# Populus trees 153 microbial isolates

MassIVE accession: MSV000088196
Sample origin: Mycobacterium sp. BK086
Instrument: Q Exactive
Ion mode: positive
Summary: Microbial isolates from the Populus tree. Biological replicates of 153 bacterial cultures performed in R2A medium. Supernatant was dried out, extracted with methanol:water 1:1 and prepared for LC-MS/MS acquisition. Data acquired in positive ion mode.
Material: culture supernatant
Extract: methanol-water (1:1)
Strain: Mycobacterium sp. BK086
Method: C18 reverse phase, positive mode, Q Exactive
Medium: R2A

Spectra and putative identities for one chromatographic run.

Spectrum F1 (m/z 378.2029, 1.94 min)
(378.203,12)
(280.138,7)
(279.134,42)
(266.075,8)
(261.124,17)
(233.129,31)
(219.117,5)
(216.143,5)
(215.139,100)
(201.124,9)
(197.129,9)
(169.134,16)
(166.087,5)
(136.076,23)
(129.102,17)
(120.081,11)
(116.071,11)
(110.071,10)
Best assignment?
C19H28N3O5+; most likely C19H27N3O5 as [M+H]+. No structure assigned. Estimated probability 0.99.
Peak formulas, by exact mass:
  378.203: C19H28N3O5+ (precursor)
  279.134: C14H19N2O4+
  261.124: C14H17N2O3+
  233.129: C13H17N2O2+
  219.117: C17H15+
  215.139: C10H19N2O3+
  201.124: C9H17N2O3+
  197.129: C10H17N2O2+
  169.134: C9H17N2O+
  166.087: C9H12NO2+
  136.076: C8H10NO+
  116.071: C5H10NO2+
  110.071: C5H8N3+

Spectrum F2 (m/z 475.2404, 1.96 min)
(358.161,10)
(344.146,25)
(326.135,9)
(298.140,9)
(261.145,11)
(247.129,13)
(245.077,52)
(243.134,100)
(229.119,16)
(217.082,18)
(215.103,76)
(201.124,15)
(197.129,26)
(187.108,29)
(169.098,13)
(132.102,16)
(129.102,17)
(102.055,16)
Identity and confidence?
C20H35N4O9+; most likely C20H34N4O9 as [M+H]+. No structure assigned. Estimated probability 0.96.
Peak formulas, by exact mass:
  358.161: C15H24N3O7+
  344.146: C14H22N3O7+
  326.135: C14H20N3O6+
  298.140: C13H20N3O5+
  261.145: C11H21N2O5+
  247.129: C10H19N2O5+
  245.077: C9H13N2O6+
  243.134: C11H19N2O4+
  229.119: C10H17N2O4+
  217.082: C8H13N2O5+
  215.103: C9H15N2O4+
  201.124: C9H17N2O3+
  197.129: C10H17N2O2+
  187.108: C8H15N2O3+
  169.098: C8H13N2O2+
  132.102: C6H14NO2+
  102.055: C4H8NO2+

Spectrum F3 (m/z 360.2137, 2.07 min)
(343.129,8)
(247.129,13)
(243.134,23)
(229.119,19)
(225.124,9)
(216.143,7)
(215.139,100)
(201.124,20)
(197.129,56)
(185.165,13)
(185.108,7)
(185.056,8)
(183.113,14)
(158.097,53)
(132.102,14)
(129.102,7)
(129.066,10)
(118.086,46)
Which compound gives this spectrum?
C16H30N3O6+; most likely C16H29N3O6 as [M+H]+. No structure assigned. Estimated probability 0.99.
Peak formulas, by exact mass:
  247.129: C10H19N2O5+
  243.134: C11H19N2O4+
  229.119: C10H17N2O4+
  225.124: C11H17N2O3+
  215.139: C10H19N2O3+
  201.124: C9H17N2O3+
  197.129: C10H17N2O2+
  185.165: C10H21N2O+
  185.108: C12H13N2+
  185.056: C7H9N2O4+
  183.113: C9H15N2O2+
  158.097: C11H12N+
  132.102: C6H14NO2+
  129.066: C5H9N2O2+
  118.086: C5H12NO2+

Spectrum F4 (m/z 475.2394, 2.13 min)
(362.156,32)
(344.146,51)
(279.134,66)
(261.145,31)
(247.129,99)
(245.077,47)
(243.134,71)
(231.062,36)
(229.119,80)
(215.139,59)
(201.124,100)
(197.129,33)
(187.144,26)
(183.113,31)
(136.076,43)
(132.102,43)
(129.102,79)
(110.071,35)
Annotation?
C20H35N4O9+; most likely C20H34N4O9 as [M+H]+. No structure assigned. Estimated probability 0.98.
Peak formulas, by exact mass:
  362.156: C14H24N3O8+
  344.146: C14H22N3O7+
  279.134: C14H19N2O4+
  261.145: C11H21N2O5+
  247.129: C10H19N2O5+
  245.077: C9H13N2O6+
  243.134: C11H19N2O4+
  231.062: C8H11N2O6+
  229.119: C10H17N2O4+
  215.139: C10H19N2O3+
  201.124: C9H17N2O3+
  197.129: C10H17N2O2+
  187.144: C9H19N2O2+
  183.113: C9H15N2O2+
  136.076: C8H10NO+
  132.102: C6H14NO2+
  110.071: C5H8N3+

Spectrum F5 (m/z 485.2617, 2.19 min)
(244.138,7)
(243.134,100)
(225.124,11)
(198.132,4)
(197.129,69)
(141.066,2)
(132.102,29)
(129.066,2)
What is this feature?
Ion formula C22H37N4O8+; adduct and structure open. Estimated probability 0.98.
Peak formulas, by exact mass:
  243.134: C11H19N2O4+
  225.124: C11H17N2O3+
  197.129: C10H17N2O2+
  132.102: C6H14NO2+

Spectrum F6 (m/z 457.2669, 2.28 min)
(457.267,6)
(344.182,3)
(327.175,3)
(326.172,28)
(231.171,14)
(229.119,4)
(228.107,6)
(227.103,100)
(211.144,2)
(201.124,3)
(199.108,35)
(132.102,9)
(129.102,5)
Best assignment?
C21H37N4O7+; most likely C21H36N4O7 as [M+H]+. No structure assigned. Estimated probability 1.00.
Peak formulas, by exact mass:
  457.267: C21H37N4O7+ (precursor)
  326.172: C15H24N3O5+
  231.171: C11H23N2O3+
  227.103: C10H15N2O4+
  199.108: C9H15N2O3+
  132.102: C6H14NO2+

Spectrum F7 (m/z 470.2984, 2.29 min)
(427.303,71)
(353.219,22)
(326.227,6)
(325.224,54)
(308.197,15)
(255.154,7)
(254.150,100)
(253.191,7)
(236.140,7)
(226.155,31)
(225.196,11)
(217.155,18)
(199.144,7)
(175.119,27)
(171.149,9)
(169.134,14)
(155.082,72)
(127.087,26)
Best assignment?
C22H40N5O6+; most likely C22H39N5O6 as [M+H]+. No structure assigned. Estimated probability 0.90.
Peak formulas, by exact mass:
  353.219: C17H29N4O4+
  325.224: C16H29N4O3+
  308.197: C16H26N3O3+
  254.150: C12H20N3O3+
  253.191: C14H25N2O2+
  236.140: C12H18N3O2+
  226.155: C11H20N3O2+
  225.196: C13H25N2O+
  217.155: C10H21N2O3+
  199.144: C10H19N2O2+
  175.119: C6H15N4O2+
  171.149: C9H19N2O+
  169.134: C9H17N2O+
  155.082: C7H11N2O2+
  127.087: C6H11N2O+
Candidates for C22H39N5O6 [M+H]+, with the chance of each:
  CC(C)C(NC(=O)C(NC(=O)C(NC(=O)C1CCCN1C(=O)CN)C(C)C)C(C)C)C(=O)O (in silico) 12%
  not listed 88%

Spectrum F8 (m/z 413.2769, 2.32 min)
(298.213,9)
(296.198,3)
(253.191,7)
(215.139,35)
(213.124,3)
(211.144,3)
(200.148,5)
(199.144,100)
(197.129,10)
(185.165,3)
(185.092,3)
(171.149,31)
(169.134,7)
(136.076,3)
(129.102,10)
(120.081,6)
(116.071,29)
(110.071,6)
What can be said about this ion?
C20H37N4O5+; most likely C20H36N4O5 as [M+H]+. No structure assigned. Estimated probability 0.99.
Peak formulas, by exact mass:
  298.213: C15H28N3O3+
  253.191: C14H25N2O2+
  215.139: C10H19N2O3+
  199.144: C10H19N2O2+
  197.129: C10H17N2O2+
  171.149: C9H19N2O+
  169.134: C9H17N2O+
  116.071: C5H10NO2+
  110.071: C5H8N3+
Candidates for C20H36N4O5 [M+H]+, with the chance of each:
  CC(C)C(N)C(=O)NC(C(=O)NC(C(=O)N1CCCC1C(=O)O)C(C)C)C(C)C (in silico) 10%
  not listed 90%

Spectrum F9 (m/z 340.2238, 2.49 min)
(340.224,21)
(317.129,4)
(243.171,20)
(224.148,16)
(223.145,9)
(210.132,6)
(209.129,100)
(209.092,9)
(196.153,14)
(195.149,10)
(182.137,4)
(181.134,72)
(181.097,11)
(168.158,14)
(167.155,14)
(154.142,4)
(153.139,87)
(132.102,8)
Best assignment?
C17H30N3O4+; most likely C17H29N3O4 as [M+H]+. No structure assigned. Estimated probability 0.97.
Peak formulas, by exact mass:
  340.224: C17H30N3O4+ (precursor)
  243.171: C12H23N2O3+
  223.145: C12H19N2O2+
  209.129: C11H17N2O2+
  209.092: C10H13N2O3+
  195.149: C11H19N2O+
  181.134: C10H17N2O+
  181.097: C9H13N2O2+
  167.155: C10H19N2+
  153.139: C9H17N2+
  132.102: C6H14NO2+

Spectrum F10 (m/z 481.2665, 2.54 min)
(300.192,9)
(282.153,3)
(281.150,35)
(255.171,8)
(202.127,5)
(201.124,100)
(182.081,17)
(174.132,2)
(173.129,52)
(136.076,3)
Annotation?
C23H37N4O7+; most likely C23H36N4O7 as [M+H]+. No structure assigned. Estimated probability 1.00.
Peak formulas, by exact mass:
  300.192: C14H26N3O4+
  281.150: C14H21N2O4+
  255.171: C13H23N2O3+
  201.124: C9H17N2O3+
  182.081: C9H12NO3+
  173.129: C8H17N2O2+
Candidates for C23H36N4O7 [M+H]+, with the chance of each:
  CCC(C)C(NC(=O)C(N)CO)C(=O)NC(C(=O)NC(Cc1ccc(O)cc1)C(=O)O)C(C)C (in silico) 6%
  CC(C)CC(NC(=O)C(N)CO)C(=O)NC(C(=O)NC(Cc1ccc(O)cc1)C(=O)O)C(C)C (in silico) 4%
  not listed 90%

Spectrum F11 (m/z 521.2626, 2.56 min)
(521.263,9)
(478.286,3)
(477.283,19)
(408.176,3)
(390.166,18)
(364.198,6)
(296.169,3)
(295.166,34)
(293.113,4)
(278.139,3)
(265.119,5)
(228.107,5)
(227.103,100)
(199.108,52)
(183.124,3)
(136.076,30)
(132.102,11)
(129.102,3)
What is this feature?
C25H37N4O8+; most likely C25H36N4O8 as [M+H]+. No structure assigned. Likely class: Polypeptides. Estimated probability 0.98.
Peak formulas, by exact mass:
  521.263: C25H37N4O8+ (precursor)
  390.166: C19H24N3O6+
  364.198: C16H30NO8+
  295.166: C15H23N2O4+
  265.119: C13H17N2O4+
  227.103: C10H15N2O4+
  199.108: C9H15N2O3+
  136.076: C8H10NO+
  132.102: C6H14NO2+

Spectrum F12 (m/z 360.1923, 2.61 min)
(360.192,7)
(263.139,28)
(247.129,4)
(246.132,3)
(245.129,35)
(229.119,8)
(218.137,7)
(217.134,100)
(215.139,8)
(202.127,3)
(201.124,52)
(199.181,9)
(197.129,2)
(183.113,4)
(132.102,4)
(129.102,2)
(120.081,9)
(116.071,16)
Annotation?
Ion formula C19H26N3O4+; adduct and structure open. Likely class: Polypeptides. Possibly formed in the source. Estimated probability 1.00.
Peak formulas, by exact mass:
  360.192: C19H26N3O4+ (precursor)
  263.139: C14H19N2O3+
  245.129: C14H17N2O2+
  229.119: C10H17N2O4+
  217.134: C13H17N2O+
  215.139: C10H19N2O3+
  201.124: C9H17N2O3+
  183.113: C9H15N2O2+
  116.071: C5H10NO2+

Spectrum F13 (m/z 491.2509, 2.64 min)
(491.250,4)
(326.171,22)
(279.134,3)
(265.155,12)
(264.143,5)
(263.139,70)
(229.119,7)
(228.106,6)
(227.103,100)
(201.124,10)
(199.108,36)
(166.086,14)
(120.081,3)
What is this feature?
C24H35N4O7+; most likely C24H34N4O7 as [M+H]+. No structure assigned. Estimated probability 0.98.
Peak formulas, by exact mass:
  491.250: C24H35N4O7+ (precursor)
  326.171: C15H24N3O5+
  265.155: C14H21N2O3+
  263.139: C14H19N2O3+
  229.119: C10H17N2O4+
  227.103: C10H15N2O4+
  201.124: C9H17N2O3+
  199.108: C9H15N2O3+
  166.086: C9H12NO2+
Candidates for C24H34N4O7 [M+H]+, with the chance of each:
  CC(C)C(NC(=O)C(CCC(=O)O)NC(=O)C1CCCN1)C(=O)NC(Cc1ccccc1)C(=O)O (in silico) 13%
  not listed 87%

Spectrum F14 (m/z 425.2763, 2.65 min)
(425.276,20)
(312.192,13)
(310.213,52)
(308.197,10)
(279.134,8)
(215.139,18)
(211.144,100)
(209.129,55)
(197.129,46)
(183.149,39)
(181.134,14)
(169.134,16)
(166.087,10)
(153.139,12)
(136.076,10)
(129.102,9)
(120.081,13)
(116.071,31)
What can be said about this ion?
C21H37N4O5+; most likely C21H36N4O5 as [M+H]+. No structure assigned. Estimated probability 1.00.
Peak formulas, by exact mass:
  425.276: C21H37N4O5+ (precursor)
  312.192: C15H26N3O4+
  310.213: C16H28N3O3+
  308.197: C16H26N3O3+
  279.134: C14H19N2O4+
  215.139: C10H19N2O3+
  211.144: C11H19N2O2+
  209.129: C11H17N2O2+
  197.129: C10H17N2O2+
  183.149: C10H19N2O+
  181.134: C10H17N2O+
  169.134: C9H17N2O+
  166.087: C9H12NO2+
  153.139: C9H17N2+
  136.076: C8H10NO+
  116.071: C5H10NO2+

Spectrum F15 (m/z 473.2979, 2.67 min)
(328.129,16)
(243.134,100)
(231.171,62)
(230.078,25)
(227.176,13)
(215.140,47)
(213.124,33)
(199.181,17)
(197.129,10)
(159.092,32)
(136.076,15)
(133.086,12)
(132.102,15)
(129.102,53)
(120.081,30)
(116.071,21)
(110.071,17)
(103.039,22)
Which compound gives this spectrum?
C22H41N4O7+; most likely C22H40N4O7 as [M+H]+. No structure assigned. Estimated probability 0.97.
Peak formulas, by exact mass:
  243.134: C11H19N2O4+
  231.171: C11H23N2O3+
  230.078: C8H12N3O5+
  227.176: C12H23N2O2+
  215.140: C10H19N2O3+
  213.124: C10H17N2O3+
  199.181: C11H23N2O+
  197.129: C10H17N2O2+
  159.092: C10H11N2+
  136.076: C8H10NO+
  133.086: C6H13O3+
  132.102: C6H14NO2+
  116.071: C5H10NO2+
  110.071: C5H8N3+
  103.039: C4H7O3+

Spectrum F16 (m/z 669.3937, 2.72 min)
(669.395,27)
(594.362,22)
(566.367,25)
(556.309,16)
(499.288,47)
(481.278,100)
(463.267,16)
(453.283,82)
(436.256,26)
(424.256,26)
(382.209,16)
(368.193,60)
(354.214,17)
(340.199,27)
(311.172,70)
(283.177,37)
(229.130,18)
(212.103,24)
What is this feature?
C30H53N8O9+; most likely C30H52N8O9 as [M+H]+. No structure assigned. Estimated probability 0.90.
Peak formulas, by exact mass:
  669.395: C30H53N8O9+ (precursor)
  594.362: C28H48N7O7+
  566.367: C27H48N7O6+
  556.309: C24H42N7O8+
  499.288: C22H39N6O7+
  481.278: C22H37N6O6+
  382.209: C17H28N5O5+
  368.193: C16H26N5O5+
  354.214: C16H28N5O4+
  340.199: C15H26N5O4+
  283.177: C13H23N4O3+
  229.130: C9H17N4O3+
  212.103: C9H14N3O3+

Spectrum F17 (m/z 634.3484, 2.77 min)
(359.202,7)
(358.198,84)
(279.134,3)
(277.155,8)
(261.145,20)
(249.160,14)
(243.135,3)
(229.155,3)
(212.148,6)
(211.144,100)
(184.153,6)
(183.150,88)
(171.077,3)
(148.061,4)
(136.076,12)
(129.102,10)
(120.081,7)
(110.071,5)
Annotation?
C31H48N5O9+; most likely C31H47N5O9 as [M+H]+. No structure assigned. Likely class: Polypeptides. Estimated probability 0.95.
Peak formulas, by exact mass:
  358.198: C16H28N3O6+
  277.155: C15H21N2O3+
  261.145: C11H21N2O5+
  249.160: C14H21N2O2+
  211.144: C11H19N2O2+
  183.150: C10H19N2O+
  148.061: C5H10NO4+
  136.076: C8H10NO+
  110.071: C5H8N3+

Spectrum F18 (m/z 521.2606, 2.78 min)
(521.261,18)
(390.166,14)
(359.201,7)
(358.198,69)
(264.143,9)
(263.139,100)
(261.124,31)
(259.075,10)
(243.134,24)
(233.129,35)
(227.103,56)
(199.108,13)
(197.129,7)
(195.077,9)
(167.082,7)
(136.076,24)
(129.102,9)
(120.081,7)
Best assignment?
C25H37N4O8+; most likely C25H36N4O8 as [M+H]+. No structure assigned. Estimated probability 0.99.
Peak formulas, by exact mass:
  521.261: C25H37N4O8+ (precursor)
  390.166: C19H24N3O6+
  358.198: C16H28N3O6+
  263.139: C14H19N2O3+
  261.124: C14H17N2O3+
  259.075: C18H11O2+
  243.134: C11H19N2O4+
  233.129: C13H17N2O2+
  227.103: C10H15N2O4+
  199.108: C9H15N2O3+
  197.129: C10H17N2O2+
  195.077: C9H11N2O3+
  167.082: C8H11N2O2+
  136.076: C8H10NO+

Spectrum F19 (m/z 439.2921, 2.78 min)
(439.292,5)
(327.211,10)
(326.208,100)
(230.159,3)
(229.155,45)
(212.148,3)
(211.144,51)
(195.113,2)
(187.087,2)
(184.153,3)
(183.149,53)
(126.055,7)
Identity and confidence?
C22H39N4O5+; most likely C22H38N4O5 as [M+H]+. No structure assigned. Estimated probability 1.00.
Peak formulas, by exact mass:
  439.292: C22H39N4O5+ (precursor)
  326.208: C16H28N3O4+
  229.155: C11H21N2O3+
  211.144: C11H19N2O2+
  183.149: C10H19N2O+
  126.055: C6H8NO2+
Candidates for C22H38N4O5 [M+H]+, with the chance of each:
  CC(C)CC(N)C(=O)N1CCCC1C(=O)N1CCCC1C(=O)NC(CC(C)C)C(=O)O 9%
  CCC(C)C(N)C(=O)N1CCCC1C(=O)N1CCCC1C(=O)NC(CC(C)C)C(=O)O (in silico) 7%
  CCC(C)C(NC(=O)C1CCCN1C(=O)C1CCCN1C(=O)C(N)CC(C)C)C(=O)O (in silico) 4%
  CCC(C)C(N)C(=O)N1CCCC1C(=O)N1CCCC1C(=O)NC(C(=O)O)C(C)CC (in silico) 4%
  not listed 76%

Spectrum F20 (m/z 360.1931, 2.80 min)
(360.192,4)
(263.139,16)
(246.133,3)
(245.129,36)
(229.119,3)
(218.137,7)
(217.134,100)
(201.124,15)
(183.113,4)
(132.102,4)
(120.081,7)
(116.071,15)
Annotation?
C19H26N3O4+; most likely C19H25N3O4 as [M+H]+. No structure assigned. Estimated probability 0.95.
Peak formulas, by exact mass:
  360.192: C19H26N3O4+ (precursor)
  263.139: C14H19N2O3+
  245.129: C14H17N2O2+
  217.134: C13H17N2O+
  201.124: C9H17N2O3+
  183.113: C9H15N2O2+
  132.102: C6H14NO2+
  116.071: C5H10NO2+
Candidates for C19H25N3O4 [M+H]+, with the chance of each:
  Pro-Phe-Pro, O=C(NC(Cc1ccccc1)C(=O)N1CCCC1C(=O)O)C1CCCN1 46%
  Phe-Pro-Pro, NC(Cc1ccccc1)C(=O)N1CCCC1C(=O)N1CCCC1C(=O)O 19%
  not listed 35%

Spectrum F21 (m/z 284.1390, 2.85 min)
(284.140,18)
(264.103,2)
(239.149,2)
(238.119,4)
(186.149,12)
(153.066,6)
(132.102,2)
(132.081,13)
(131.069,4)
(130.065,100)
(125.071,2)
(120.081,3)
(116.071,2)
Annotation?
Level 2: cyclo(L-Trp-L-Pro) | C16H17N3O2 | [M+H]+ | O=C1NC(Cc2c[nH]c3ccccc23)C(=O)N2CCCC12.
Peak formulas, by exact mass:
  284.140: C16H18N3O2+ (precursor)
  153.066: C7H9N2O2+ from *C1NC(=O)C2CCCN2C1=O
  132.081: C9H10N+ from *Cc1c[nH]c2ccccc12
  130.065: C9H8N+ indolylmethyl (quinolinium)
  125.071: C6H9N2O+

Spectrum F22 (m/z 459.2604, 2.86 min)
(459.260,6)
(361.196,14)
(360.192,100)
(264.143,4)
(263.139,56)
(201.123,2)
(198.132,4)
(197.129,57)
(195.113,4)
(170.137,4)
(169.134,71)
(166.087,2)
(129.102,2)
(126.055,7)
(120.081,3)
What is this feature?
C24H35N4O5+; most likely C24H34N4O5 as [M+H]+. No structure assigned. Estimated probability 0.99.
Peak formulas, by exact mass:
  459.260: C24H35N4O5+ (precursor)
  360.192: C19H26N3O4+
  263.139: C14H19N2O3+
  197.129: C10H17N2O2+
  169.134: C9H17N2O+
  126.055: C6H8NO2+
Candidates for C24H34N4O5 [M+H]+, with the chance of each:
  CC(C)C(N)C(=O)N1CCCC1C(=O)N1CCCC1C(=O)NC(Cc1ccccc1)C(=O)O (in silico) 23%
  not listed 77%

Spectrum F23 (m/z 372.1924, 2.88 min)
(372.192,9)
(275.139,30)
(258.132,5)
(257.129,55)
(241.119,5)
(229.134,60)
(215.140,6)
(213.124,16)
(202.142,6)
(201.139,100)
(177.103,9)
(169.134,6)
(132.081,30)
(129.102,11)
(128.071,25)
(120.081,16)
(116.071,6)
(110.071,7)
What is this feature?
C20H26N3O4+; most likely C20H25N3O4 as [M+H]+. No structure assigned. Likely class: Carboxylic acids and derivatives. Estimated probability 0.95.
Peak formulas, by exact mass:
  372.192: C20H26N3O4+ (precursor)
  275.139: C15H19N2O3+
  257.129: C15H17N2O2+
  241.119: C11H17N2O4+
  229.134: C14H17N2O+
  215.140: C10H19N2O3+
  213.124: C10H17N2O3+
  201.139: C13H17N2+
  177.103: C10H13N2O+
  169.134: C9H17N2O+
  132.081: C9H10N+
  128.071: C6H10NO2+
  116.071: C5H10NO2+
  110.071: C5H8N3+

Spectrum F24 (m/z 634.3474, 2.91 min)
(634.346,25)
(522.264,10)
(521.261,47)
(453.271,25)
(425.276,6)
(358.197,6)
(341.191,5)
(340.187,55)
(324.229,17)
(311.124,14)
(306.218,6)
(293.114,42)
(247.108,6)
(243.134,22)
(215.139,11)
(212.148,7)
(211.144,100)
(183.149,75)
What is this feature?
C31H48N5O9+; most likely C31H47N5O9 as [M+H]+. No structure assigned. Estimated probability 0.95.
Peak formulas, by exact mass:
  634.346: C31H48N5O9+ (precursor)
  521.261: C25H37N4O8+
  453.271: C22H37N4O6+
  358.197: C16H28N3O6+
  340.187: C16H26N3O5+
  324.229: C17H30N3O3+
  311.124: C14H19N2O6+
  306.218: C17H28N3O2+
  293.114: C14H17N2O5+
  247.108: C13H15N2O3+
  243.134: C11H19N2O4+
  215.139: C10H19N2O3+
  211.144: C11H19N2O2+
  183.149: C10H19N2O+

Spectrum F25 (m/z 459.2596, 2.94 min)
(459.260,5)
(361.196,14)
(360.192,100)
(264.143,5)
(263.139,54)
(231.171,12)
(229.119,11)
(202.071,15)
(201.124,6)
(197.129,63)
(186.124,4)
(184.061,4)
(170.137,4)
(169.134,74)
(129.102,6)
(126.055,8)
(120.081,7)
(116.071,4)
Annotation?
C24H35N4O5+; most likely C24H34N4O5 as [M+H]+. No structure assigned. Estimated probability 0.96.
Peak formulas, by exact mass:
  459.260: C24H35N4O5+ (precursor)
  360.192: C19H26N3O4+
  263.139: C14H19N2O3+
  231.171: C11H23N2O3+
  229.119: C10H17N2O4+
  202.071: C8H12NO5+
  201.124: C9H17N2O3+
  197.129: C10H17N2O2+
  184.061: C8H10NO4+
  169.134: C9H17N2O+
  126.055: C6H8NO2+
  116.071: C5H10NO2+
Candidates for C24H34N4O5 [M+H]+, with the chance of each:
  CC(C)C(N)C(=O)N1CCCC1C(=O)N1CCCC1C(=O)NC(Cc1ccccc1)C(=O)O (in silico) 23%
  not listed 77%

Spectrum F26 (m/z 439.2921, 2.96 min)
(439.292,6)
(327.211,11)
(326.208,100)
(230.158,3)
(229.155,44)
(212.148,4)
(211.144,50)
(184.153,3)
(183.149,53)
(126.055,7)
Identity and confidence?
C22H39N4O5+; most likely C22H38N4O5 as [M+H]+. No structure assigned. Estimated probability 1.00.
Peak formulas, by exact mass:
  439.292: C22H39N4O5+ (precursor)
  326.208: C16H28N3O4+
  229.155: C11H21N2O3+
  211.144: C11H19N2O2+
  183.149: C10H19N2O+
  126.055: C6H8NO2+
Candidates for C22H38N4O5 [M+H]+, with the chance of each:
  CC(C)CC(N)C(=O)N1CCCC1C(=O)N1CCCC1C(=O)NC(CC(C)C)C(=O)O 9%
  CCC(C)C(N)C(=O)N1CCCC1C(=O)N1CCCC1C(=O)NC(CC(C)C)C(=O)O (in silico) 7%
  CCC(C)C(NC(=O)C1CCCN1C(=O)C1CCCN1C(=O)C(N)CC(C)C)C(=O)O (in silico) 4%
  CCC(C)C(N)C(=O)N1CCCC1C(=O)N1CCCC1C(=O)NC(C(=O)O)C(C)CC (in silico) 4%
  not listed 76%

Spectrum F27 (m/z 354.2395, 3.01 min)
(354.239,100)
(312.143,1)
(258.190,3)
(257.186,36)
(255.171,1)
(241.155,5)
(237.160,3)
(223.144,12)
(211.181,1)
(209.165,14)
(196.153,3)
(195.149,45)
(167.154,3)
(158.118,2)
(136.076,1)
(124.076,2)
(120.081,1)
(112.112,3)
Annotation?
C18H32N3O4+; most likely C18H31N3O4 as [M+H]+. No structure assigned. Likely class: Carboxylic acids and derivatives. Estimated probability 0.97.
Peak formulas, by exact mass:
  354.239: C18H32N3O4+ (precursor)
  257.186: C13H25N2O3+
  241.155: C12H21N2O3+
  237.160: C13H21N2O2+
  223.144: C12H19N2O2+
  209.165: C12H21N2O+
  195.149: C11H19N2O+
  167.154: C10H19N2+
  158.118: C8H16NO2+
  112.112: C7H14N+

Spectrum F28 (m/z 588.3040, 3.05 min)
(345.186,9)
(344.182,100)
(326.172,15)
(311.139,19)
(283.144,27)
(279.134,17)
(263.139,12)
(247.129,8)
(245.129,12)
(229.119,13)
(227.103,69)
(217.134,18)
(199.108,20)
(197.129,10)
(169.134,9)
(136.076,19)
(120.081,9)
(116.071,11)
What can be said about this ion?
C29H42N5O8+; most likely C29H41N5O8 as [M+H]+. No structure assigned. Estimated probability 0.97.
Peak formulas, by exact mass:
  344.182: C15H26N3O6+
  326.172: C15H24N3O5+
  311.139: C18H19N2O3+
  283.144: C17H19N2O2+
  279.134: C14H19N2O4+
  263.139: C14H19N2O3+
  247.129: C10H19N2O5+
  245.129: C14H17N2O2+
  229.119: C10H17N2O4+
  227.103: C10H15N2O4+
  217.134: C13H17N2O+
  199.108: C9H15N2O3+
  197.129: C10H17N2O2+
  169.134: C9H17N2O+
  136.076: C8H10NO+
  116.071: C5H10NO2+

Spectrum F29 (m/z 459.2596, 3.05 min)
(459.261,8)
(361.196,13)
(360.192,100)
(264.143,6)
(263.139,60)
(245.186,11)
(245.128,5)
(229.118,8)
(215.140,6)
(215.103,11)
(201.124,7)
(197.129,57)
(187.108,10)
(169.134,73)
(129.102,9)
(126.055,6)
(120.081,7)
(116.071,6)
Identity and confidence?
C24H35N4O5+; most likely C24H34N4O5 as [M+H]+. No structure assigned. Estimated probability 0.96.
Peak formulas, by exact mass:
  459.261: C24H35N4O5+ (precursor)
  360.192: C19H26N3O4+
  263.139: C14H19N2O3+
  245.186: C12H25N2O3+
  245.128: C14H17N2O2+
  229.118: C10H17N2O4+
  215.140: C10H19N2O3+
  215.103: C9H15N2O4+
  201.124: C9H17N2O3+
  197.129: C10H17N2O2+
  187.108: C8H15N2O3+
  169.134: C9H17N2O+
  126.055: C6H8NO2+
  116.071: C5H10NO2+
Candidates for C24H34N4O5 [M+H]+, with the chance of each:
  CC(C)C(N)C(=O)N1CCCC1C(=O)N1CCCC1C(=O)NC(Cc1ccccc1)C(=O)O (in silico) 23%
  not listed 77%
